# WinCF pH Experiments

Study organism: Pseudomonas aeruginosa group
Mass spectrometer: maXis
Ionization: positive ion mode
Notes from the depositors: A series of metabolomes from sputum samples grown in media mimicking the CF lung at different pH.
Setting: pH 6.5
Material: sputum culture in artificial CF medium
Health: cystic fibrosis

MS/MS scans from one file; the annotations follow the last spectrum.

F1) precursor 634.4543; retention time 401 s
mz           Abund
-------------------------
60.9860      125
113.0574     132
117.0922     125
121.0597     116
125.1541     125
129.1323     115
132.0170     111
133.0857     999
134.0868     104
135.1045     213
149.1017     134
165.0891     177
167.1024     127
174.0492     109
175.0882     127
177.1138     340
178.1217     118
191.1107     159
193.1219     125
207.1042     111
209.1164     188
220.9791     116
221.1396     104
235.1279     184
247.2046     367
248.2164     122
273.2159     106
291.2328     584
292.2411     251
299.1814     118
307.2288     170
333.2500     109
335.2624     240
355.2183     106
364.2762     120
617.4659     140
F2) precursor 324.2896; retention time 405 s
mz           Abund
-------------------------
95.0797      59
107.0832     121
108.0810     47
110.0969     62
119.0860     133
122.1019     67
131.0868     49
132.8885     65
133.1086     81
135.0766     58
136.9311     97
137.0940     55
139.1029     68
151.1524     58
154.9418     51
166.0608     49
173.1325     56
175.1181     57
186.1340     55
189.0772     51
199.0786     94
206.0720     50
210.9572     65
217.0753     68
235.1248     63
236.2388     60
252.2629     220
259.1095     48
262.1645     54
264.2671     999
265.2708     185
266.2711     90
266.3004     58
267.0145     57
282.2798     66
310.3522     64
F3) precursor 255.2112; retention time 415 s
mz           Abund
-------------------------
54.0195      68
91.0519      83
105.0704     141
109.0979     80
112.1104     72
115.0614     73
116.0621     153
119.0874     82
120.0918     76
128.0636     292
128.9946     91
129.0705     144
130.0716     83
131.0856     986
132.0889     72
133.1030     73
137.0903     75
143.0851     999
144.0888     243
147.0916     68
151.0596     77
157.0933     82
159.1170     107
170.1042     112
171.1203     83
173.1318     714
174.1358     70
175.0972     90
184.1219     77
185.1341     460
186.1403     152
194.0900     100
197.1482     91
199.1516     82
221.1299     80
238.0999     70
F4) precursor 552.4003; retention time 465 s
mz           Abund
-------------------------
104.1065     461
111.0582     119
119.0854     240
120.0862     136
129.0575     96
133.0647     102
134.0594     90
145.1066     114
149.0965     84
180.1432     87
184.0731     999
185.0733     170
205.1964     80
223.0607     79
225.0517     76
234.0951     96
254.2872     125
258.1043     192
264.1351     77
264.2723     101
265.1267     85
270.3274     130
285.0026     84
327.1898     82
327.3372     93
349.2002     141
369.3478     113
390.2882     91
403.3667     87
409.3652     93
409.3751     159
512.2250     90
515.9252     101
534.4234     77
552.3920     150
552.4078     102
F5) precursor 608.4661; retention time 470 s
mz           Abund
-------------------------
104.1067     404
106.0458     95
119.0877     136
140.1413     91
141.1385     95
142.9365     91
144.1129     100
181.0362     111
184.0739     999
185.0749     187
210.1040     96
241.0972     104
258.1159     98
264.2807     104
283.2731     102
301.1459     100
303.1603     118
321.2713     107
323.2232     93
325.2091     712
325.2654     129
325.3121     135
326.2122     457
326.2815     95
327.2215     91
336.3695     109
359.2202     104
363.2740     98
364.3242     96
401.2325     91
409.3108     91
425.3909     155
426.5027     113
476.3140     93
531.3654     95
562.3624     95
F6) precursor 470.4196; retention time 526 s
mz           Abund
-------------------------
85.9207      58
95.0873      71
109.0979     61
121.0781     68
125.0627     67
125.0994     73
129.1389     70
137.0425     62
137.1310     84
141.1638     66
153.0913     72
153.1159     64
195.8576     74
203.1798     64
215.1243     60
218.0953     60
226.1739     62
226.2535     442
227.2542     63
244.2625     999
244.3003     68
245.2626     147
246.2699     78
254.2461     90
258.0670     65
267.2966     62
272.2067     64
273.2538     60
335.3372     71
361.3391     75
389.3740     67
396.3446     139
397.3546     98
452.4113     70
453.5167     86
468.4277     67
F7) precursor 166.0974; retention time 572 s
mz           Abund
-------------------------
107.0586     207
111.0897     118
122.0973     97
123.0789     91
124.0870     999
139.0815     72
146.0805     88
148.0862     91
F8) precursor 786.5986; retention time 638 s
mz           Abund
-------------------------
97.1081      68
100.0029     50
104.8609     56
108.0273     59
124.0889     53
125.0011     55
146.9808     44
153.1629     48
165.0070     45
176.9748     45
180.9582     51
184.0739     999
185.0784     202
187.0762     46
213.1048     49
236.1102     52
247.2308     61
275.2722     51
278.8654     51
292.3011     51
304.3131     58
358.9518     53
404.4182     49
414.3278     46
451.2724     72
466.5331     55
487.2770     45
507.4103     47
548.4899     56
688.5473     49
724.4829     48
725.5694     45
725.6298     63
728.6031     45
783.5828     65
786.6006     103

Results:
F1 (634.4543): The ion is C33H64NO10+.
F2 (324.2896): The ion is C20H38NO2+. Likely class: Sphingolipids.
F3 (255.2112): The ion is C19H27+.
Chance of each structure: 18-Norabieta-8,11,13-trien-4-ol, CC(C)c1ccc2c(c1)CCC1C(C)(O)CCCC21C as [M+H-H2O]+ 30%; CC1=CCCC2(C)c3ccc(C(C)C)cc3CCC12 as [M+H]+ (in silico) 6%; CC1=CCC2(C)c3ccc(C(C)C)cc3CCC2C1 as [M+H]+ 4%; none of these 60%
F4 (552.4003): Tentative composition C28H59NO7P+.
F5 (608.4661): [M+H]+ of LPC 24:0, C32H66NO7P (rule-based lipid annotation).
F6 (470.4196): The ion is C28H56NO4+.
F7 (166.0974): Likely formula C8H11N3O ([M+H]+, ion C8H12N3O+).
F8 (786.5986): The ion is C44H85NO8P+. Likely class: Glycerophospholipids.
